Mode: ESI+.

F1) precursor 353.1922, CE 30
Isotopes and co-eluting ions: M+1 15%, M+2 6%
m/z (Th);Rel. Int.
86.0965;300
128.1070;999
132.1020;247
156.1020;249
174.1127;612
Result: Composition C14H29N2O8+; not identified further. RT 3.8 min.
Peak assignments: 86.0965 C5H12N+; 128.1070 C7H14NO+; 132.1020 C6H14NO2+; 156.1020 C8H14NO2+; 174.1127 C8H16NO3+

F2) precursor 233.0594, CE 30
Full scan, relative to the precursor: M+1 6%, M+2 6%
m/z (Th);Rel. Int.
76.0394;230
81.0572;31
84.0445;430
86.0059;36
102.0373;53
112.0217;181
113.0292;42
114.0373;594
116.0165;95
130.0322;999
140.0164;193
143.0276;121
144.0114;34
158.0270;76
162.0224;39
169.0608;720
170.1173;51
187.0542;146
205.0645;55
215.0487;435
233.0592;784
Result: Composition C8H13N2O4S+; not identified further. RT 3.8 min.
Peak assignments: 76.0394 C2H6NO2+; 84.0445 C4H6NO+; 102.0373 C4H8NS+; 112.0217 C5H6NS+; 114.0373 C5H8NS+; 116.0165 C4H6NOS+; 130.0322 C5H8NOS+; 140.0164 C6H6NOS+ (C2H7NO3 lost); 143.0276 C5H7N2OS+ (C3H6O3 lost); 158.0270 C6H8NO2S+ (C2H5NO2 lost); 169.0608 C7H9N2O3+ (CH4OS lost); 187.0542 C7H11N2O2S+ (CH2O2 lost); 205.0645 C7H13N2O3S+ (CO lost); 215.0487 C8H11N2O3S+ (H2O lost); 233.0592 C8H13N2O4S+ (precursor)

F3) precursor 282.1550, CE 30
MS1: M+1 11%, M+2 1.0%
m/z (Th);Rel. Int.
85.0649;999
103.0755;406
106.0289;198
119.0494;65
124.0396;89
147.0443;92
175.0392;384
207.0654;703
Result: Likely formula C11H20O7 ([M+NH4]+, ion C11H24NO7+). RT 3.8 min.
Peak assignments: 85.0649 C5H9O+; 103.0755 C5H11O2+; 119.0494 C8H7O+; 147.0443 C9H7O2+

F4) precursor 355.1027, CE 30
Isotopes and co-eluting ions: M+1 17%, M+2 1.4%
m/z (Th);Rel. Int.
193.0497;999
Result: Composition C16H19O9+; not identified further. RT 3.8 min.
Candidates for C16H18O9 [M+H]+, with the chance of each: 0.16 Scopolin, COc1cc2ccc(=O)oc2cc1OC1OC(CO)C(O)C(O)C1O; 0.84 none of these
Peak assignments: 193.0497 C10H9O4+

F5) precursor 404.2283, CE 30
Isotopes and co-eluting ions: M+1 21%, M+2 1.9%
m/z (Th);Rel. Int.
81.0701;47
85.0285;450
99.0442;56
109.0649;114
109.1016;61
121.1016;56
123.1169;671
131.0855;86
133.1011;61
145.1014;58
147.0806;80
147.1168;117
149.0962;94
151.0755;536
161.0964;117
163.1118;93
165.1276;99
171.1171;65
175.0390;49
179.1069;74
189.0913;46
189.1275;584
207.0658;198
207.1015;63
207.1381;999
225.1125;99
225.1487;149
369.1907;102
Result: Likely formula C19H30O8 ([M+NH4]+, ion C19H34NO8+). RT 3.8 min.
Peak assignments: 81.0701 C6H9+; 85.0285 C4H5O2+; 99.0442 C5H7O2+; 109.0649 C7H9O+; 109.1016 C8H13+; 121.1016 C9H13+; 123.1169 C9H15+; 131.0855 C10H11+; 133.1011 C10H13+; 145.1014 C11H13+; 147.0806 C10H11O+; 147.1168 C11H15+; 149.0962 C10H13O+; 151.0755 C9H11O2+; 161.0964 C11H13O+; 163.1118 C11H15O+; 165.1276 C11H17O+; 171.1171 C13H15+; 175.0390 C10H7O3+; 179.1069 C11H15O2+; 189.0913 C12H13O2+; 189.1275 C13H17O+; 207.0658 C11H11O4+; 207.1015 C12H15O3+; 207.1381 C13H19O2+; 225.1125 C12H17O4+; 225.1487 C13H21O3+; 369.1907 C19H29O7+ (H2O + NH3 lost)

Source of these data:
Species: Arabidopsis thaliana
Acquired on: Thermo Q Exactive HF hybrid Orbitrap
Sample: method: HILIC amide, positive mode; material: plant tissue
Study: Arabidopsis Nit1 knockout metabolomics
